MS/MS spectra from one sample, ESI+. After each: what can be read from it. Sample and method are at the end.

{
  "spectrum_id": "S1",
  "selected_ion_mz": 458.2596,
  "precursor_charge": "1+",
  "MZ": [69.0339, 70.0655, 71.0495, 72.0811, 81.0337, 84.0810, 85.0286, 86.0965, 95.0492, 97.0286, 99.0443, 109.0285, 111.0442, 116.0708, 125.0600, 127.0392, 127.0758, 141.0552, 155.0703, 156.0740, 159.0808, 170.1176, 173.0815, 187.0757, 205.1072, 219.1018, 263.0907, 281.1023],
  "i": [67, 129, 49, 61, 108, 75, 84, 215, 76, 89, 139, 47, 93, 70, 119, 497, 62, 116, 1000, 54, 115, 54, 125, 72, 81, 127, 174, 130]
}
Composition C19H40NO11+; not identified further. Likely class: Organooxygen compounds. Observed at 2.3 min.
Assigned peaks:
  m/z 219.1018 C13H15O3+
  m/z 205.1072 C9H17O5+
  m/z 187.0757 C12H11O2+
  m/z 173.0815 C8H13O4+
  m/z 170.1176 C9H16NO2+
  m/z 159.0808 C11H11O+
  m/z 155.0703 C8H11O3+
  m/z 141.0552 C7H9O3+
  m/z 127.0758 C7H11O2+
  m/z 127.0392 C6H7O3+
  m/z 125.0600 C7H9O2+
  m/z 111.0442 C6H7O2+
  m/z 109.0285 C6H5O2+
  m/z 99.0443 C5H7O2+
  m/z 97.0286 C5H5O2+
  m/z 95.0492 C6H7O+
  m/z 85.0286 C4H5O2+
  m/z 81.0337 C5H5O+
  m/z 71.0495 C4H7O+
  m/z 69.0339 C4H5O+

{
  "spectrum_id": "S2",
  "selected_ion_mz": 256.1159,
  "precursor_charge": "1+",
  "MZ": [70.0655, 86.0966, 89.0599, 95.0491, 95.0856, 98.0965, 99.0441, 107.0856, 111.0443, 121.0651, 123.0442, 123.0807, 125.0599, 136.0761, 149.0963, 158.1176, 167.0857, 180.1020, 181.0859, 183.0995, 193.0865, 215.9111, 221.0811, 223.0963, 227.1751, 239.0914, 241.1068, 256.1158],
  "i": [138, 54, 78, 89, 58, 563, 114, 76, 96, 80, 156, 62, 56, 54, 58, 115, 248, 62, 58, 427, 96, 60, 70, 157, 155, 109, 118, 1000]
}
Likely formula C10H19NO5 ([M+Na]+, ion C10H19NNaO5+). Likely class: Carboxylic acids and derivatives. This ion alone may not settle the call. Observed at 1.9 min.
Assigned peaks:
  m/z 256.1158 C10H19NNaO5+ (precursor)
  m/z 183.0995 C8H16NaO3+ loss of C2H3NO2
  m/z 181.0859 C10H13O3+ loss of H6NNaO2
  m/z 180.1020 C10H14NO2+ loss of H5NaO3
  m/z 158.1176 C8H16NO2+ loss of C2H3NaO3
  m/z 136.0761 C8H10NO+
  m/z 125.0599 C7H9O2+
  m/z 123.0807 C8H11O+
  m/z 123.0442 C7H7O2+
  m/z 121.0651 C8H9O+
  m/z 111.0443 C6H7O2+
  m/z 107.0856 C8H11+
  m/z 99.0441 C5H7O2+
  m/z 98.0965 C6H12N+
  m/z 95.0856 C7H11+
  m/z 95.0491 C6H7O+
  m/z 89.0599 C4H9O2+
  m/z 86.0966 C5H12N+
  m/z 70.0655 C4H8N+

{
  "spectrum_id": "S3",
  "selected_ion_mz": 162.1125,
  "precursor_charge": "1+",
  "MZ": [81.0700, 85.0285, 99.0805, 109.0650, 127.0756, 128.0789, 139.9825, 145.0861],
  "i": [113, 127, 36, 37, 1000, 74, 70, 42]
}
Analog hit: gamma-Octanolactone | CCCCC1CCC(=O)O1 | [M+NH4]+ | delta +1.9793 | +O -CH2. Ion C7H16NO3+, neutral C7H12O3. The link is tentative. Observed at 0.6 min.
Assigned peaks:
  m/z 145.0861 C7H13O3+ loss of NH3
  m/z 127.0756 C7H11O2+ loss of H2O + NH3
  m/z 109.0650 C7H9O+ loss of 2 H2O + NH3
  m/z 99.0805 C6H11O+ loss of CH5NO2
  m/z 85.0285 C4H5O2+ loss of C3H11NO
  m/z 81.0700 C6H9+ loss of CH7NO3

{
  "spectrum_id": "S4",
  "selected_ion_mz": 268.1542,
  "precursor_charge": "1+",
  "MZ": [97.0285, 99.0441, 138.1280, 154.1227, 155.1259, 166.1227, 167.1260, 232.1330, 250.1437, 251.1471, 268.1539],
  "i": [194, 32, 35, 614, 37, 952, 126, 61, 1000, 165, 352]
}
Composition C14H22NO4+; not identified further. Observed at 2.9 min.
Assigned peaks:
  m/z 268.1539 C14H22NO4+ (precursor)
  m/z 250.1437 C14H20NO3+ loss of H2O
  m/z 232.1330 C14H18NO2+ loss of 2 H2O
  m/z 166.1227 C10H16NO+
  m/z 154.1227 C9H16NO+
  m/z 97.0285 C5H5O2+

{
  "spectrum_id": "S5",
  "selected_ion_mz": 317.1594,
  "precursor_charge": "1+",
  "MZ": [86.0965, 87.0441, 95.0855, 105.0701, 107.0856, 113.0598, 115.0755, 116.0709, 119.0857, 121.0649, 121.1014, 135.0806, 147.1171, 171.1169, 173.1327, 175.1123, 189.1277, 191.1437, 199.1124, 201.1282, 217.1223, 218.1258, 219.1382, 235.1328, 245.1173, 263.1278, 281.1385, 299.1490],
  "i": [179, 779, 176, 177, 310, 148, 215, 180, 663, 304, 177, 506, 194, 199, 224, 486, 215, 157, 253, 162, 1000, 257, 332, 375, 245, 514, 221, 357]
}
Level 4: C15H25O7+. Observed at 1.7 min.
Assigned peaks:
  m/z 299.1490 C15H23O6+ loss of H2O
  m/z 281.1385 C15H21O5+ loss of 2 H2O
  m/z 263.1278 C15H19O4+ loss of 3 H2O
  m/z 245.1173 C15H17O3+ loss of H8O4
  m/z 235.1328 C14H19O3+ loss of CH6O4
  m/z 219.1382 C14H19O2+ loss of CH6O5
  m/z 217.1223 C14H17O2+
  m/z 201.1282 C14H17O+
  m/z 199.1124 C14H15O+
  m/z 191.1437 C13H19O+
  m/z 189.1277 C13H17O+
  m/z 175.1123 C12H15O+
  m/z 173.1327 C13H17+
  m/z 171.1169 C13H15+
  m/z 147.1171 C11H15+
  m/z 135.0806 C9H11O+
  m/z 121.1014 C9H13+
  m/z 121.0649 C8H9O+
  m/z 119.0857 C9H11+
  m/z 115.0755 C6H11O2+
  m/z 113.0598 C6H9O2+
  m/z 107.0856 C8H11+
  m/z 105.0701 C8H9+
  m/z 95.0855 C7H11+
  m/z 87.0441 C4H7O2+

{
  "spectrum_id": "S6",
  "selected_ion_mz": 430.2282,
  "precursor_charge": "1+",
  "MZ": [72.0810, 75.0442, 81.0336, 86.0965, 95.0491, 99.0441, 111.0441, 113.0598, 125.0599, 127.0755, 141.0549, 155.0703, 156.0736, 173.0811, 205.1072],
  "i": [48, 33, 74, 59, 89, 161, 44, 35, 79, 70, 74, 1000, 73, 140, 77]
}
Likely formula C17H32O11 ([M+NH4]+, ion C17H36NO11+). Likely class: Organooxygen compounds. Observed at 2.3 min.
Assigned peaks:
  m/z 205.1072 C9H17O5+
  m/z 173.0811 C8H13O4+
  m/z 155.0703 C8H11O3+
  m/z 141.0549 C7H9O3+
  m/z 127.0755 C7H11O2+
  m/z 125.0599 C7H9O2+
  m/z 111.0441 C6H7O2+
  m/z 99.0441 C5H7O2+
  m/z 95.0491 C6H7O+
  m/z 81.0336 C5H5O+

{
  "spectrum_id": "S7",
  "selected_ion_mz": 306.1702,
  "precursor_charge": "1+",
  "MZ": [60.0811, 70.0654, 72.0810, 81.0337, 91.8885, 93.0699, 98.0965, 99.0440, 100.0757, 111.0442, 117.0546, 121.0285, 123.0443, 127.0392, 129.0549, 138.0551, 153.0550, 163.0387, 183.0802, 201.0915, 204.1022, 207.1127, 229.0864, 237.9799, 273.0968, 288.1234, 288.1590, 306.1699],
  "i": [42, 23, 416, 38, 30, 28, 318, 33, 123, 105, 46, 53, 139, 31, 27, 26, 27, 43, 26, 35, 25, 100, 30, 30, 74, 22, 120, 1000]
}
Ion formula probably C17H24NO4+. Observed at 0.8 min.
Assigned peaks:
  m/z 306.1699 C17H24NO4+ (precursor)
  m/z 288.1590 C17H22NO3+ loss of H2O
  m/z 229.0864 C14H13O3+ loss of C3H11NO
  m/z 204.1022 C12H14NO2+
  m/z 201.0915 C13H13O2+
  m/z 163.0387 C9H7O3+
  m/z 153.0550 C8H9O3+
  m/z 138.0551 C7H8NO2+
  m/z 129.0549 C6H9O3+
  m/z 127.0392 C6H7O3+
  m/z 123.0443 C7H7O2+
  m/z 121.0285 C7H5O2+
  m/z 117.0546 C5H9O3+
  m/z 111.0442 C6H7O2+
  m/z 100.0757 C5H10NO+
  m/z 99.0440 C5H7O2+
  m/z 98.0965 C6H12N+
  m/z 93.0699 C7H9+
  m/z 81.0337 C5H5O+
  m/z 72.0810 C4H10N+
  m/z 70.0654 C4H8N+
  m/z 60.0811 C3H10N+

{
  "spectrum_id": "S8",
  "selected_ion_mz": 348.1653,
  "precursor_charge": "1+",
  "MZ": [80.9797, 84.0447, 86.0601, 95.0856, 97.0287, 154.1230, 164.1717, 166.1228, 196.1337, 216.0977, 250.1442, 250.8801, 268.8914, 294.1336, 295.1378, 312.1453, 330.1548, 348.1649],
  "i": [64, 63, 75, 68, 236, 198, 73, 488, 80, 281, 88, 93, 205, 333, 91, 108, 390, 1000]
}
Composition C15H26NO8+; not identified further. Observed at 1.5 min.
Assigned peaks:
  m/z 348.1649 C15H26NO8+ (precursor)
  m/z 330.1548 C15H24NO7+ loss of H2O
  m/z 312.1453 C15H22NO6+ loss of 2 H2O
  m/z 294.1336 C15H20NO5+ loss of 3 H2O
  m/z 250.1442 C14H20NO3+ loss of CH6O5
  m/z 196.1337 C11H18NO2+
  m/z 166.1228 C10H16NO+
  m/z 154.1230 C9H16NO+
  m/z 97.0287 C5H5O2+
  m/z 95.0856 C7H11+
  m/z 86.0601 C4H8NO+
  m/z 84.0447 C4H6NO+

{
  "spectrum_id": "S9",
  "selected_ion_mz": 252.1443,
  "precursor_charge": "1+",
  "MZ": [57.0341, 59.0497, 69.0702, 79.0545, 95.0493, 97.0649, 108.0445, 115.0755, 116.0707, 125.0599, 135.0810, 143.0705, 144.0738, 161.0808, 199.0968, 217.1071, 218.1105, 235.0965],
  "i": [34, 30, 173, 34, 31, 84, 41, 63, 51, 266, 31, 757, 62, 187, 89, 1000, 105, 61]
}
Composition C10H22NO6+; not identified further. Likely class: Hydroxy acids and derivatives. Observed at 2.2 min.
Assigned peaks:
  m/z 217.1071 C10H17O5+ loss of H2O + NH3
  m/z 199.0968 C10H15O4+ loss of 2 H2O + NH3
  m/z 161.0808 C7H13O4+ loss of C3H9NO2
  m/z 143.0705 C7H11O3+
  m/z 125.0599 C7H9O2+
  m/z 115.0755 C6H11O2+
  m/z 97.0649 C6H9O+
  m/z 69.0702 C5H9+

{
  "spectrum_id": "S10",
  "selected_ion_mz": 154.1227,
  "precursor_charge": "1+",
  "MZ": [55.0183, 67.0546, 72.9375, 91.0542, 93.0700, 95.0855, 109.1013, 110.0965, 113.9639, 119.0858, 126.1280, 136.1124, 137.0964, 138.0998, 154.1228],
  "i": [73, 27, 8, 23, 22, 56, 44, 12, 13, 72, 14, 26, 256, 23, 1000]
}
Composition C9H16NO+; not identified further. Observed at 1.2 min.
Assigned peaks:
  m/z 154.1228 C9H16NO+ (precursor)
  m/z 137.0964 C9H13O+ loss of NH3
  m/z 136.1124 C9H14N+ loss of H2O
  m/z 126.1280 C8H16N+ loss of CO
  m/z 119.0858 C9H11+ loss of H2O + NH3
  m/z 110.0965 C7H12N+ loss of C2H4O
  m/z 109.1013 C8H13+ loss of CH3NO
  m/z 95.0855 C7H11+ loss of C2H5NO
  m/z 93.0700 C7H9+ loss of C2H7NO
  m/z 91.0542 C7H7+ loss of C2H9NO
  m/z 67.0546 C5H7+ loss of C4H9NO
  m/z 55.0183 C3H3O+ loss of C6H13N

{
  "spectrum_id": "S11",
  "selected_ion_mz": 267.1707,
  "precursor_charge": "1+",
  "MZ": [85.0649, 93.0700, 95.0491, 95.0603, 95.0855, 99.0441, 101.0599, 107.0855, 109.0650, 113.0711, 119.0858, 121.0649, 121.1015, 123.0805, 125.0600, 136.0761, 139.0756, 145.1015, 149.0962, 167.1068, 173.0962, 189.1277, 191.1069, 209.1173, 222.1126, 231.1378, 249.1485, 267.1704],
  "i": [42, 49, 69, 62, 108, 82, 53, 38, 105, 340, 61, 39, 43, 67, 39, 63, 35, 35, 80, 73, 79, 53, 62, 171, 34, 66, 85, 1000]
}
Ion formula probably C14H23N2O3+. Observed at 2.4 min.
Assigned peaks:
  m/z 267.1704 C14H23N2O3+ (precursor)
  m/z 222.1126 C12H16NO3+ loss of C2H7N
  m/z 209.1173 C12H17O3+ loss of C2H6N2
  m/z 191.1069 C12H15O2+ loss of C2H8N2O
  m/z 189.1277 C13H17O+ loss of CH6N2O2
  m/z 173.0962 C12H13O+ loss of C2H10N2O2
  m/z 167.1068 C10H15O2+
  m/z 149.0962 C10H13O+
  m/z 145.1015 C11H13+
  m/z 139.0756 C8H11O2+
  m/z 136.0761 C8H10NO+
  m/z 125.0600 C7H9O2+
  m/z 123.0805 C8H11O+
  m/z 121.1015 C9H13+
  m/z 121.0649 C8H9O+
  m/z 119.0858 C9H11+
  m/z 113.0711 C5H9N2O+
  m/z 109.0650 C7H9O+
  m/z 107.0855 C8H11+
  m/z 101.0599 C5H9O2+
  m/z 99.0441 C5H7O2+
  m/z 95.0855 C7H11+
  m/z 95.0603 C5H7N2+
  m/z 95.0491 C6H7O+
  m/z 93.0700 C7H9+
  m/z 85.0649 C5H9O+

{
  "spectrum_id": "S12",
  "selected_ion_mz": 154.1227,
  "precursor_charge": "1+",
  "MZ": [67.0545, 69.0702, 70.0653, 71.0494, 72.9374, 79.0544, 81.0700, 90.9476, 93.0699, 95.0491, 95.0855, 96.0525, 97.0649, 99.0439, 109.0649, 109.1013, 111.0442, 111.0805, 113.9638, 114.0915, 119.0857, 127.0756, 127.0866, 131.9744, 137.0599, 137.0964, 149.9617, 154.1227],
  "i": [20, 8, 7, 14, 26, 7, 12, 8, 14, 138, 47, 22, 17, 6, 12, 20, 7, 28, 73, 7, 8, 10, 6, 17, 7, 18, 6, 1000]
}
Composition C9H16NO+; not identified further. Observed at 2.3 min.
Assigned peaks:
  m/z 154.1227 C9H16NO+ (precursor)
  m/z 137.0964 C9H13O+ loss of NH3
  m/z 119.0857 C9H11+ loss of H2O + NH3
  m/z 114.0915 C6H12NO+ loss of C3H4
  m/z 111.0805 C7H11O+ loss of C2H5N
  m/z 109.1013 C8H13+ loss of CH3NO
  m/z 109.0649 C7H9O+ loss of C2H7N
  m/z 97.0649 C6H9O+ loss of C3H7N
  m/z 95.0855 C7H11+ loss of C2H5NO
  m/z 95.0491 C6H7O+ loss of C3H9N
  m/z 93.0699 C7H9+ loss of C2H7NO
  m/z 81.0700 C6H9+ loss of C3H7NO
  m/z 79.0544 C6H7+ loss of C3H9NO
  m/z 71.0494 C4H7O+ loss of C5H9N
  m/z 70.0653 C4H8N+ loss of C5H8O
  m/z 69.0702 C5H9+ loss of C4H7NO
  m/z 67.0545 C5H7+ loss of C4H9NO

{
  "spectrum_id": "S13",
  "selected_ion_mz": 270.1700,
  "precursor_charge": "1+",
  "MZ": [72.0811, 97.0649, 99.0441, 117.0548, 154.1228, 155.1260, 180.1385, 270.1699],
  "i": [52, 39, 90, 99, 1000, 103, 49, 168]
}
Composition C14H24NO4+; not identified further. Observed at 2.7 min.
Assigned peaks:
  m/z 270.1699 C14H24NO4+ (precursor)
  m/z 180.1385 C11H18NO+ loss of C3H6O3
  m/z 154.1228 C9H16NO+
  m/z 117.0548 C5H9O3+
  m/z 99.0441 C5H7O2+
  m/z 72.0811 C4H10N+

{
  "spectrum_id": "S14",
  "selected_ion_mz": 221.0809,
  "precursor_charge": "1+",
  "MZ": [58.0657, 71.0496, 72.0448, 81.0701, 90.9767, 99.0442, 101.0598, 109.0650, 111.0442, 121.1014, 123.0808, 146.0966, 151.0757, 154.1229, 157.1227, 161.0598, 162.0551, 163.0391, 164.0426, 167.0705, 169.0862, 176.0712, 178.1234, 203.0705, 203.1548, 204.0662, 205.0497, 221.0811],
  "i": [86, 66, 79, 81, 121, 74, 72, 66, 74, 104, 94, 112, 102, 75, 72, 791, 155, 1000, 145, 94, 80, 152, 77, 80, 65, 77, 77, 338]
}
Composition C12H13O4+; not identified further. Observed at 1.9 min.
Assigned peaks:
  m/z 221.0811 C12H13O4+ (precursor)
  m/z 205.0497 C11H9O4+ loss of CH4
  m/z 203.0705 C12H11O3+ loss of H2O
  m/z 167.0705 C9H11O3+ loss of C3H2O
  m/z 163.0391 C9H7O3+ loss of C3H6O
  m/z 161.0598 C10H9O2+ loss of C2H4O2
  m/z 151.0757 C9H11O2+ loss of C3H2O2
  m/z 123.0808 C8H11O+ loss of C4H2O3
  m/z 121.1014 C9H13+ loss of C3O4
  m/z 111.0442 C6H7O2+
  m/z 109.0650 C7H9O+
  m/z 101.0598 C5H9O2+
  m/z 99.0442 C5H7O2+
  m/z 81.0701 C6H9+
  m/z 71.0496 C4H7O+
Candidates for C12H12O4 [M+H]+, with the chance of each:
  6-(3,4-Dihydroxyphenyl)hex-5-ene-2,4-dione, CC(=O)CC(=O)C=Cc1ccc(O)c(O)c1 (0.15)
  hispolon, CC(=O)C=C(O)C=Cc1ccc(O)c(O)c1 (0.13)
  something else (0.72)

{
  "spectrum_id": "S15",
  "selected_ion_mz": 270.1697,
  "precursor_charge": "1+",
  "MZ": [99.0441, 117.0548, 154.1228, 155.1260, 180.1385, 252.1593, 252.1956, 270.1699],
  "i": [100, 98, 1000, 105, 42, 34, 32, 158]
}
Likely formula C14H23NO4 ([M+H]+, ion C14H24NO4+). Observed at 3.1 min.
Assigned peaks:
  m/z 270.1699 C14H24NO4+ (precursor)
  m/z 180.1385 C11H18NO+ loss of C3H6O3
  m/z 154.1228 C9H16NO+
  m/z 117.0548 C5H9O3+
  m/z 99.0441 C5H7O2+

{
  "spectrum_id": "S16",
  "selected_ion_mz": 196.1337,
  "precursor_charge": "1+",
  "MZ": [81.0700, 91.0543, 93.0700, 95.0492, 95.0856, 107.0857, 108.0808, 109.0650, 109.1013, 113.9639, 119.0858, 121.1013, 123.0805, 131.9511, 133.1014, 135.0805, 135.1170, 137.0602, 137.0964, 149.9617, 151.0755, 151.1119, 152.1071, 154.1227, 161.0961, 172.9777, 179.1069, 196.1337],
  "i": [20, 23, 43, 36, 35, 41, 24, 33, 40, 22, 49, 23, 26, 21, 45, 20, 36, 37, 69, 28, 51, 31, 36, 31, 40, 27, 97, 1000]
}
Composition C11H18NO2+; not identified further. Observed at 2.9 min.
Assigned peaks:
  m/z 196.1337 C11H18NO2+ (precursor)
  m/z 179.1069 C11H15O2+ loss of NH3
  m/z 161.0961 C11H13O+ loss of H2O + NH3
  m/z 154.1227 C9H16NO+ loss of C2H2O
  m/z 152.1071 C9H14NO+ loss of C2H4O
  m/z 151.1119 C10H15O+ loss of CH3NO
  m/z 151.0755 C9H11O2+ loss of C2H7N
  m/z 137.0964 C9H13O+ loss of C2H5NO
  m/z 137.0602 C8H9O2+ loss of C3H9N
  m/z 135.1170 C10H15+ loss of CH3NO2
  m/z 135.0805 C9H11O+ loss of C2H7NO
  m/z 133.1014 C10H13+ loss of CH5NO2
  m/z 123.0805 C8H11O+ loss of C3H7NO
  m/z 121.1013 C9H13+ loss of C2H5NO2
  m/z 119.0858 C9H11+ loss of C2H7NO2
  m/z 109.1013 C8H13+ loss of C3H5NO2
  m/z 109.0650 C7H9O+ loss of C4H9NO
  m/z 107.0857 C8H11+ loss of C3H7NO2
  m/z 95.0856 C7H11+
  m/z 95.0492 C6H7O+
  m/z 93.0700 C7H9+
  m/z 91.0543 C7H7+
  m/z 81.0700 C6H9+

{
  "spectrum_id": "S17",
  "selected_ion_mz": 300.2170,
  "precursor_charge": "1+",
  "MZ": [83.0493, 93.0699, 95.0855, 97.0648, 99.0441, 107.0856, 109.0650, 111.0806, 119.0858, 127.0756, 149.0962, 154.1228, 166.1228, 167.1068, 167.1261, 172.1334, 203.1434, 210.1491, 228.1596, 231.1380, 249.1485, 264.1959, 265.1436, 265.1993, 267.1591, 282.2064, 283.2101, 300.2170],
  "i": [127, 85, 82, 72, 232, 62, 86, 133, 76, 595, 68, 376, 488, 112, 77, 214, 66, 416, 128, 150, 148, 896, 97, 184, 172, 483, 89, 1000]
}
Likely formula C16H29NO4 ([M+H]+, ion C16H30NO4+). Observed at 2.8 min.
Assigned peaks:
  m/z 300.2170 C16H30NO4+ (precursor)
  m/z 282.2064 C16H28NO3+ loss of H2O
  m/z 264.1959 C16H26NO2+ loss of 2 H2O
  m/z 228.1596 C12H22NO3+ loss of C4H8O
  m/z 210.1491 C12H20NO2+ loss of C4H10O2
  m/z 203.1434 C14H19O+ loss of C2H11NO3
  m/z 172.1334 C9H18NO2+
  m/z 167.1068 C10H15O2+
  m/z 166.1228 C10H16NO+
  m/z 154.1228 C9H16NO+
  m/z 149.0962 C10H13O+
  m/z 127.0756 C7H11O2+
  m/z 119.0858 C9H11+
  m/z 111.0806 C7H11O+
  m/z 109.0650 C7H9O+
  m/z 107.0856 C8H11+
  m/z 99.0441 C5H7O2+
  m/z 97.0648 C6H9O+
  m/z 95.0855 C7H11+
  m/z 93.0699 C7H9+
  m/z 83.0493 C5H7O+

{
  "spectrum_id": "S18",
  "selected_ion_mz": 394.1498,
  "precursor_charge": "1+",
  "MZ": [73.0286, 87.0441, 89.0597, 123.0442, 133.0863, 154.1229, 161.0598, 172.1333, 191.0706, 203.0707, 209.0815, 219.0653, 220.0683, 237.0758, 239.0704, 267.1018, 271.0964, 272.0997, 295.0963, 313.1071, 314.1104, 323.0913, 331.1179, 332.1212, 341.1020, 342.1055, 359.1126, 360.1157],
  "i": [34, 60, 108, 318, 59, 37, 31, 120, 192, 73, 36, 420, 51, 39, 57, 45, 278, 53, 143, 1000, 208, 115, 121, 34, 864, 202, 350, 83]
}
Likely formula C19H20O8 ([M+NH4]+, ion C19H24NO8+). Observed at 3.0 min.
Assigned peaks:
  m/z 359.1126 C19H19O7+ loss of H2O + NH3
  m/z 341.1020 C19H17O6+ loss of 2 H2O + NH3
  m/z 331.1179 C18H19O6+ loss of CH5NO2
  m/z 323.0913 C19H15O5+ loss of H9NO3
  m/z 313.1071 C18H17O5+ loss of CH7NO3
  m/z 295.0963 C18H15O4+ loss of CH9NO4
  m/z 271.0964 C16H15O4+
  m/z 267.1018 C17H15O3+
  m/z 219.0653 C12H11O4+
  m/z 203.0707 C12H11O3+
  m/z 191.0706 C11H11O3+
  m/z 172.1333 C9H18NO2+
  m/z 133.0863 C6H13O3+
  m/z 123.0442 C7H7O2+
  m/z 89.0597 C4H9O2+
  m/z 87.0441 C4H7O2+

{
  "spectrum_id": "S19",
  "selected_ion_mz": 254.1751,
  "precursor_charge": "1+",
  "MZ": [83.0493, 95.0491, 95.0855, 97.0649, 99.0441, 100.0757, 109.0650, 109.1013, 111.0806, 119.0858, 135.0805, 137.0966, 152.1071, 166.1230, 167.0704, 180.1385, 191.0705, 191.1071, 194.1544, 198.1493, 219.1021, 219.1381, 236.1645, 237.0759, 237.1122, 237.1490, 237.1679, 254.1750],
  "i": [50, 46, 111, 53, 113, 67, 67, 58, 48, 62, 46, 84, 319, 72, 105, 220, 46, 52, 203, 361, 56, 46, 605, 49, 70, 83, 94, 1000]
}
Composition C14H24NO3+; not identified further. Observed at 2.4 min.
Assigned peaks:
  m/z 254.1750 C14H24NO3+ (precursor)
  m/z 237.1490 C14H21O3+ loss of NH3
  m/z 236.1645 C14H22NO2+ loss of H2O
  m/z 219.1381 C14H19O2+ loss of H2O + NH3
  m/z 198.1493 C11H20NO2+ loss of C3H4O
  m/z 194.1544 C12H20NO+ loss of C2H4O2
  m/z 191.1071 C12H15O2+ loss of C2H9NO
  m/z 180.1385 C11H18NO+ loss of C3H6O2
  m/z 167.0704 C9H11O3+ loss of C5H13N
  m/z 166.1230 C10H16NO+ loss of C4H8O2
  m/z 152.1071 C9H14NO+
  m/z 137.0966 C9H13O+
  m/z 135.0805 C9H11O+
  m/z 119.0858 C9H11+
  m/z 111.0806 C7H11O+
  m/z 109.1013 C8H13+
  m/z 109.0650 C7H9O+
  m/z 99.0441 C5H7O2+
  m/z 97.0649 C6H9O+
  m/z 95.0855 C7H11+
  m/z 95.0491 C6H7O+
  m/z 83.0493 C5H7O+

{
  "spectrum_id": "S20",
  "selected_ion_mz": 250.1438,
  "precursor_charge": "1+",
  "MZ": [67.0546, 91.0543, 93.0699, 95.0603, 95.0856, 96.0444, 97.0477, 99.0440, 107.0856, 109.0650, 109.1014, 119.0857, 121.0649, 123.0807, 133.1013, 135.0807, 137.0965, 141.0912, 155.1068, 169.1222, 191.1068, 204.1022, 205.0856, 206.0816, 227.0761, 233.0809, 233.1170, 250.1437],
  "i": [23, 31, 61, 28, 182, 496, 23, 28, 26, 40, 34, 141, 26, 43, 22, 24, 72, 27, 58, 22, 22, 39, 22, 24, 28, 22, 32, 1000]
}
Composition C14H20NO3+; not identified further. Observed at 2.5 min.
Assigned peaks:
  m/z 250.1437 C14H20NO3+ (precursor)
  m/z 233.1170 C14H17O3+ loss of NH3
  m/z 206.0816 C11H12NO3+ loss of C3H8
  m/z 205.0856 C12H13O3+ loss of C2H7N
  m/z 204.1022 C12H14NO2+ loss of C2H6O
  m/z 191.1068 C12H15O2+ loss of C2H5NO
  m/z 169.1222 C10H17O2+ loss of C4H3NO
  m/z 155.1068 C9H15O2+ loss of C5H5NO
  m/z 141.0912 C8H13O2+
  m/z 137.0965 C9H13O+
  m/z 135.0807 C9H11O+
  m/z 133.1013 C10H13+
  m/z 123.0807 C8H11O+
  m/z 121.0649 C8H9O+
  m/z 119.0857 C9H11+
  m/z 109.1014 C8H13+
  m/z 109.0650 C7H9O+
  m/z 107.0856 C8H11+
  m/z 99.0440 C5H7O2+
  m/z 96.0444 C5H6NO+
  m/z 95.0856 C7H11+
  m/z 93.0699 C7H9+
  m/z 91.0543 C7H7+
  m/z 67.0546 C5H7+

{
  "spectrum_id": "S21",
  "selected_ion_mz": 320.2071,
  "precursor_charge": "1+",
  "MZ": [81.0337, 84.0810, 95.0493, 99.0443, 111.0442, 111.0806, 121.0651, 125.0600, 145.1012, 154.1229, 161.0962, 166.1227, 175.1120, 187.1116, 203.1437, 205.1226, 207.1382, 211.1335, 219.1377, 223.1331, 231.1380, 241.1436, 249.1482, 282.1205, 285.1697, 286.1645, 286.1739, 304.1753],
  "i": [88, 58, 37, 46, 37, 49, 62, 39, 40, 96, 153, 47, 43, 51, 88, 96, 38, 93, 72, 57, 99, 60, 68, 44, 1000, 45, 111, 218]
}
Composition C15H30NO6+; not identified further. Observed at 1.3 min.
Assigned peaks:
  m/z 304.1753 C14H26NO6+ loss of CH4
  m/z 286.1645 C14H24NO5+ loss of CH6O
  m/z 285.1697 C15H25O5+ loss of H2O + NH3
  m/z 249.1482 C15H21O3+ loss of H9NO3
  m/z 241.1436 C13H21O4+ loss of C2H9NO2
  m/z 231.1380 C15H19O2+ loss of H11NO4
  m/z 223.1331 C13H19O3+ loss of C2H11NO3
  m/z 219.1377 C14H19O2+
  m/z 211.1335 C12H19O3+
  m/z 205.1226 C13H17O2+
  m/z 203.1437 C14H19O+
  m/z 187.1116 C13H15O+
  m/z 175.1120 C12H15O+
  m/z 166.1227 C10H16NO+
  m/z 161.0962 C11H13O+
  m/z 154.1229 C9H16NO+
  m/z 121.0651 C8H9O+
  m/z 111.0806 C7H11O+
  m/z 99.0443 C5H7O2+
  m/z 81.0337 C5H5O+

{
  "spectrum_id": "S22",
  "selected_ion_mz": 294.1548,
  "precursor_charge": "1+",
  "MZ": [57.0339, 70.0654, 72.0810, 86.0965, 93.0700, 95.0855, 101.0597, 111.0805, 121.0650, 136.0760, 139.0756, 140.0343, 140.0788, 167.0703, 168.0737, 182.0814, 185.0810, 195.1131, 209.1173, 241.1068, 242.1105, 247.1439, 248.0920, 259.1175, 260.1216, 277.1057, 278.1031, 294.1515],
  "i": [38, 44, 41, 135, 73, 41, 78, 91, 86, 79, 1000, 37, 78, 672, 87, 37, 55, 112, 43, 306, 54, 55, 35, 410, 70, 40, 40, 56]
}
Likely formula C12H20O7 ([M+NH4]+, ion C12H24NO7+). Observed at 2.2 min.
Assigned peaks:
  m/z 259.1175 C12H19O6+ loss of H2O + NH3
  m/z 241.1068 C12H17O5+ loss of 2 H2O + NH3
  m/z 185.0810 C9H13O4+
  m/z 167.0703 C9H11O3+
  m/z 139.0756 C8H11O2+
  m/z 121.0650 C8H9O+
  m/z 111.0805 C7H11O+
  m/z 101.0597 C5H9O2+
  m/z 95.0855 C7H11+
  m/z 93.0700 C7H9+

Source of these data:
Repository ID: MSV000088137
